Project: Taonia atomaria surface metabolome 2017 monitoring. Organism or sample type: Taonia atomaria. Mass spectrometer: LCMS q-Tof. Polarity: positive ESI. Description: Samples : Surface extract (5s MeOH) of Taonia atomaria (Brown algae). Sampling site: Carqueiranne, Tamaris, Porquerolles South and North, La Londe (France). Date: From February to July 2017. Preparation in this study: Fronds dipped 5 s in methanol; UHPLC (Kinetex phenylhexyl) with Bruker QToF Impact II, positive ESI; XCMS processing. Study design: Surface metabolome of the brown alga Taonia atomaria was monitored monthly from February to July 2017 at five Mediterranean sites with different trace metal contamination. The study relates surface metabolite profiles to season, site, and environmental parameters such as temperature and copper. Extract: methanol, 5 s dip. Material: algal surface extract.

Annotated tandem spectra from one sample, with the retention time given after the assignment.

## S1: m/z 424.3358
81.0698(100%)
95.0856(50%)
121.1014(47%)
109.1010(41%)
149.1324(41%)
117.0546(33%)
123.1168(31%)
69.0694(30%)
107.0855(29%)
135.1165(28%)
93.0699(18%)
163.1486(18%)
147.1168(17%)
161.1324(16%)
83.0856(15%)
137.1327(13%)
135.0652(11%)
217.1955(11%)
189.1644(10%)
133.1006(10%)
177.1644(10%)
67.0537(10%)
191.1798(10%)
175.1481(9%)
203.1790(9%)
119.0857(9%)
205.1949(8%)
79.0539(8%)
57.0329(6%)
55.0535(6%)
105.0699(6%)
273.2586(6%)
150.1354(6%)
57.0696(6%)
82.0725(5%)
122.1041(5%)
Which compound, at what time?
C25H46NO4+; most likely C25H42O4 as [M+NH4]+. No structure assigned. Class: Prenol lipids. Retention time: 10.6 min.
Peak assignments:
55.0535 C4H7+
57.0329 C3H5O+
57.0696 C4H9+
67.0537 C5H7+
69.0694 C5H9+
79.0539 C6H7+
81.0698 C6H9+
83.0856 C6H11+
93.0699 C7H9+
95.0856 C7H11+
105.0699 C8H9+
107.0855 C8H11+
109.1010 C8H13+
117.0546 C5H9O3+
119.0857 C9H11+
121.1014 C9H13+
123.1168 C9H15+
133.1006 C10H13+
135.0652 C5H11O4+
135.1165 C10H15+
137.1327 C10H17+
147.1168 C11H15+
149.1324 C11H17+
161.1324 C12H17+
163.1486 C12H19+
175.1481 C13H19+
177.1644 C13H21+
189.1644 C14H21+
191.1798 C14H23+
203.1790 C15H23+
205.1949 C15H25+
217.1955 C16H25+
273.2586 C20H33+

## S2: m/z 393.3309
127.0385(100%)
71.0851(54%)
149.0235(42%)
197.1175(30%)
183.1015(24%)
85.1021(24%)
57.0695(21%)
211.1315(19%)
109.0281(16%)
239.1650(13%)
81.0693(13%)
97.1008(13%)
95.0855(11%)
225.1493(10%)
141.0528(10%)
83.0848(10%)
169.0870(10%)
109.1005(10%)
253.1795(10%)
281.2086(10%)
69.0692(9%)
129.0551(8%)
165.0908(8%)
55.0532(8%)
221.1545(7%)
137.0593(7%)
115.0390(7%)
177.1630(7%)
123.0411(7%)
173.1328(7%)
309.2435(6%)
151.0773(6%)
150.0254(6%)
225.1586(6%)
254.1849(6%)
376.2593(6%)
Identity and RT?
The ion is C25H45O3+. Retention time: 11.5 min.
Peak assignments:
55.0532 C4H7+
57.0695 C4H9+
69.0692 C5H9+
71.0851 C5H11+
81.0693 C6H9+
83.0848 C6H11+
95.0855 C7H11+
97.1008 C7H13+
109.0281 C6H5O2+
109.1005 C8H13+
115.0390 C5H7O3+
127.0385 C6H7O3+
129.0551 C6H9O3+
137.0593 C8H9O2+
165.0908 C10H13O2+
173.1328 C13H17+
177.1630 C13H21+
183.1015 C10H15O3+
197.1175 C11H17O3+
211.1315 C12H19O3+
221.1545 C14H21O2+
225.1493 C13H21O3+
239.1650 C14H23O3+
253.1795 C15H25O3+
309.2435 C19H33O3+ loss of C6H12

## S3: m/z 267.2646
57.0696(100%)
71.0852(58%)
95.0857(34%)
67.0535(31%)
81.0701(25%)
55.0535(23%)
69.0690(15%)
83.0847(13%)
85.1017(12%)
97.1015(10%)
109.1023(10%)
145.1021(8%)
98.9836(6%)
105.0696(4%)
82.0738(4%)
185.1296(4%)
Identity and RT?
The ion is C18H35O+. Class: Fatty Acyls. Retention time: 10.9 min.
Peak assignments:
55.0535 C4H7+
57.0696 C4H9+
67.0535 C5H7+
69.0690 C5H9+
71.0852 C5H11+
81.0701 C6H9+
83.0847 C6H11+
85.1017 C6H13+
95.0857 C7H11+
97.1015 C7H13+

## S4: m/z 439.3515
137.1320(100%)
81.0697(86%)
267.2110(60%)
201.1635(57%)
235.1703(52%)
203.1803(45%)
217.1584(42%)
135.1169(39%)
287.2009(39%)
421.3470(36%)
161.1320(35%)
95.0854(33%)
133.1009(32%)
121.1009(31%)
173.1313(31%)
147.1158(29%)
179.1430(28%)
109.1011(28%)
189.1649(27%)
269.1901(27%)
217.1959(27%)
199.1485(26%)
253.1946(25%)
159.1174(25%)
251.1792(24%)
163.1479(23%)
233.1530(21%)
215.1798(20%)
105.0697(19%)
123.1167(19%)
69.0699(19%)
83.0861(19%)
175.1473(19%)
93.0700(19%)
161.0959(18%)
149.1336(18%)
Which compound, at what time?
Ion formula probably C30H47O2+. Retention time: 11.0 min.
Peak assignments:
69.0699 C5H9+
81.0697 C6H9+
83.0861 C6H11+
93.0700 C7H9+
95.0854 C7H11+
105.0697 C8H9+
109.1011 C8H13+
121.1009 C9H13+
123.1167 C9H15+
133.1009 C10H13+
135.1169 C10H15+
137.1320 C10H17+
147.1158 C11H15+
159.1174 C12H15+
161.0959 C11H13O+
161.1320 C12H17+
163.1479 C12H19+
173.1313 C13H17+
175.1473 C13H19+
179.1430 C12H19O+
199.1485 C15H19+
201.1635 C15H21+
203.1803 C15H23+
215.1798 C16H23+
217.1584 C15H21O+
217.1959 C16H25+
233.1530 C15H21O2+
235.1703 C15H23O2+
251.1792 C19H23+
253.1946 C19H25+
267.2110 C20H27+
269.1901 C19H25O+
287.2009 C19H27O2+
421.3470 C30H45O+ loss of H2O

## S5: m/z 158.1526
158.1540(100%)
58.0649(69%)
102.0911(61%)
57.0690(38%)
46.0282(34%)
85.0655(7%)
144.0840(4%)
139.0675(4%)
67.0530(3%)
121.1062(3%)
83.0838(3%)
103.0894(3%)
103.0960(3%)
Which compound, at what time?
C9H20NO+; most likely C9H19NO as [M+H]+. No structure assigned. Retention time: 12.6 min.
Peak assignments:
46.0282 CH4NO+
57.0690 C4H9+
58.0649 C3H8N+
85.0655 C5H9O+ loss of C4H11N
102.0911 C5H12NO+ loss of C4H8
158.1540 C9H20NO+ (precursor)

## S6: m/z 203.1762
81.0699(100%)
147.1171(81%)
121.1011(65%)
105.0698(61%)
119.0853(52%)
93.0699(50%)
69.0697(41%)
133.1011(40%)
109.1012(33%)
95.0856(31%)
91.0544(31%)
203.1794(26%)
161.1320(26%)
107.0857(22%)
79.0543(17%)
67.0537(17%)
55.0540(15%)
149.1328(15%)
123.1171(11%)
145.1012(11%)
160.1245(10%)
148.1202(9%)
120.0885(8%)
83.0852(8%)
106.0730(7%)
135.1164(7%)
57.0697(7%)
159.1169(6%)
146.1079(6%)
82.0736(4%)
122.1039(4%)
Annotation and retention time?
The ion is C15H23+. Retention time: 10.2 min.
Peak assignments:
55.0540 C4H7+
57.0697 C4H9+
67.0537 C5H7+
69.0697 C5H9+
79.0543 C6H7+
81.0699 C6H9+
83.0852 C6H11+
91.0544 C7H7+
93.0699 C7H9+
95.0856 C7H11+
105.0698 C8H9+ loss of C7H14
107.0857 C8H11+ loss of C7H12
109.1012 C8H13+ loss of C7H10
119.0853 C9H11+ loss of C6H12
121.1011 C9H13+ loss of C6H10
123.1171 C9H15+ loss of C6H8
133.1011 C10H13+ loss of C5H10
135.1164 C10H15+ loss of C5H8
145.1012 C11H13+ loss of C4H10
147.1171 C11H15+ loss of C4H8
149.1328 C11H17+ loss of C4H6
159.1169 C12H15+ loss of C3H8
161.1320 C12H17+ loss of C3H6
203.1794 C15H23+ (precursor)
